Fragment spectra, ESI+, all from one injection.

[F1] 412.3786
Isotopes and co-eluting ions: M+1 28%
w (≤ 5 %) at m/z 60.082 74.097 [C4H12N+] 85.085.
m (5–25 %) at m/z 84.081 [C5H10N+] 85.102 [C6H13+] 88.113 [C5H14N+].
vs (> 60 %) at m/z 102.128 [C6H16N+].
-> Best ion formula, uncertain: C25H50NO3+. It comes off at 286 s. CE 30.

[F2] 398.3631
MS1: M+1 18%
w (≤ 5 %) at m/z 71.086 271.038.
m (5–25 %) at m/z 60.082 [C3H10N+] 70.066 [C4H8N+] 74.097 [C4H12N+].
s (25–60 %) at m/z 102.128 [C6H16N+].
vs (> 60 %) at m/z 88.113 [C5H14N+].
-> The ion is C24H48NO3+. It comes off at 289 s. CE 30.

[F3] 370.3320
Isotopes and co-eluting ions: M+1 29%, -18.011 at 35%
m (5–25 %) at m/z 74.097 [C4H12N+] 85.102 [C6H13+].
s (25–60 %) at m/z 88.113 [C5H14N+].
vs (> 60 %) at m/z 60.082 [C3H10N+] 102.128 [C6H16N+].
-> The ion is C22H44NO3+. It comes off at 289 s. CE 30.
Ranked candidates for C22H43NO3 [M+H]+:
  16-(hexylamino)-16-oxohexadecanoic acid, CCCCCCNC(=O)CCCCCCCCCCCCCCC(=O)O 10%
  none of these 90%

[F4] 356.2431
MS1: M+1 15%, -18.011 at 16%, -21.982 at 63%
w (≤ 5 %) at m/z 69.071 [C5H9+] 69.073 123.081.
m (5–25 %) at m/z 74.097 [C4H12N+] 85.102 [C6H13+].
s (25–60 %) at m/z 60.082 [C3H10N+] 88.113 [C5H14N+].
vs (> 60 %) at m/z 102.128 [C6H16N+].
-> Best ion formula, uncertain: C19H34NO5+. It comes off at 302 s. CE 30.

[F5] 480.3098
m (5–25 %) at m/z 57.071 [C4H9+] 60.082 69.031 69.071 [C5H9+] 74.097 [C4H12N+] 81.071 [C6H9+] 83.086 [C6H11+] 85.102 [C6H13+] 88.113 [C5H14N+] 95.086 [C7H11+] 97.102 [C7H13+] 99.045 [C5H7O2+] 109.102 [C8H13+] 121.101 [C9H13+] 135.117 [C10H15+] 265.253 [C18H33O+].
s (25–60 %) at m/z 102.128 [C6H16N+].
vs (> 60 %) at m/z 339.289 [C21H39O3+].
-> LPE 18:1, C23H46NO7P, [M+H]+; lysophosphatidylethanolamine by its class-specific fragments. Double-bond position and branching are not determined. It comes off at 282 s. CE 30.

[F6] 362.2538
w (≤ 5 %) at m/z 57.034 [C3H5O+] 59.050 69.071 71.050 85.065 [C5H9O+] 111.081 [C7H11O+] 115.076 123.081 131.070.
m (5–25 %) at m/z 60.082 85.102 [C6H13+] 88.113 97.065 [C6H9O+] 99.045 [C5H7O2+] 101.060 [C5H9O2+] 113.060 [C6H9O2+].
s (25–60 %) at m/z 74.097.
vs (> 60 %) at m/z 102.128.
-> The ion is C18H36NO6+. It comes off at 299 s. CE 30.

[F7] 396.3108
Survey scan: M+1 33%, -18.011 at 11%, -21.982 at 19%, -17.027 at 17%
s (25–60 %) at m/z 60.082 67.055 [C5H7+] 81.071 [C6H9+] 88.113 93.070 [C7H9+] 95.086 [C7H11+] 97.065 [C6H9O+] 107.086 [C8H11+] 119.086 [C9H11+] 121.101 [C9H13+] 131.086 [C10H11+] 133.101 [C10H13+] 171.117 [C13H15+] 185.132 [C14H17+] 203.179 [C15H23+] 269.226 [C20H29+].
vs (> 60 %) at m/z 74.097 102.128.
-> The ion is C23H42NO4+. It comes off at 291 s. CE 30.

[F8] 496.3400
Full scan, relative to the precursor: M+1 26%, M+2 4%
w (≤ 5 %) at m/z 60.082 313.274 478.330 [C24H49NO6P+ loss of H2O].
m (5–25 %) at m/z 86.097 [C5H12N+].
vs (> 60 %) at m/z 104.107 [C5H14NO+] 184.073 [C5H15NO4P+].
-> lysophosphatidylcholine; LPC 16:0; C24H50NO7P; [M+H]+. Branching and the place of the chain on the backbone are not determined. It comes off at 285 s. CE 30.

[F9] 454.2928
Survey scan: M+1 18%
w (≤ 5 %) at m/z 95.086 [C7H11+] 99.045 [C5H7O2+].
m (5–25 %) at m/z 57.071 [C4H9+] 60.082 62.061 [C2H8NO+] 71.086 [C5H11+] 74.097 [C4H12N+] 85.102 [C6H13+] 88.113 [C5H14N+] 97.065 [C6H9O+] 155.010 [C3H8O5P+] 282.280 [C18H36NO+].
s (25–60 %) at m/z 102.128 [C6H16N+].
vs (> 60 %) at m/z 313.274 [C19H37O3+].
-> Level 3: LPE 16:0 | C21H44NO7P | [M+H]+. Branching and the place of the chain on the backbone are not determined. It comes off at 296 s. CE 30.

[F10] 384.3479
m (5–25 %) at m/z 59.050 [C3H7O+] 60.082 [C3H10N+] 85.102 [C6H13+].
s (25–60 %) at m/z 88.113 [C5H14N+].
vs (> 60 %) at m/z 74.097 [C4H12N+] 102.128 [C6H16N+].
-> Best ion formula, uncertain: C23H46NO3+. It comes off at 286 s. CE 30.

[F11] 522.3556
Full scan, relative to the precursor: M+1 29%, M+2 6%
w (≤ 5 %) at m/z 60.082 504.345.
m (5–25 %) at m/z 86.097 [C5H12N+].
vs (> 60 %) at m/z 104.107 [C5H14NO+] 184.073 [C5H15NO4P+].
-> [M+H]+ of LPC 18:1, C26H52NO7P (rule-based lipid annotation). The chain is known only by its carbons and double bonds. It comes off at 295 s. CE 30.

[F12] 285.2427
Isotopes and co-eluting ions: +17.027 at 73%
s (25–60 %) at m/z 83.086 [C6H11+] 97.065 [C6H9O+] 97.102 [C7H13+] 99.045 [C5H7O2+] 101.060 [C5H9O2+] 107.086 [C8H11+] 121.101 [C9H13+] 123.117 [C9H15+] 135.117 [C10H15+] 161.132 235.205 [C16H27O+ loss of CH6O2] 268.092.
vs (> 60 %) at m/z 69.071 [C5H9+] 81.071 [C6H9+] 95.086 [C7H11+] 109.102 [C8H13+] 123.081 [C8H11O+] 217.195 [C16H25+ loss of CH8O3].
-> The ion is C17H33O3+. It comes off at 281 s. CE 30.

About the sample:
Species: Homo sapiens
Instrument: Thermo Q Exactive Orbitrap
Extract: methanol/MTBE/water lipid extraction (upper MTBE phase)
Material: pancreatic cancer cells
Strain: MiaPaCa-2
This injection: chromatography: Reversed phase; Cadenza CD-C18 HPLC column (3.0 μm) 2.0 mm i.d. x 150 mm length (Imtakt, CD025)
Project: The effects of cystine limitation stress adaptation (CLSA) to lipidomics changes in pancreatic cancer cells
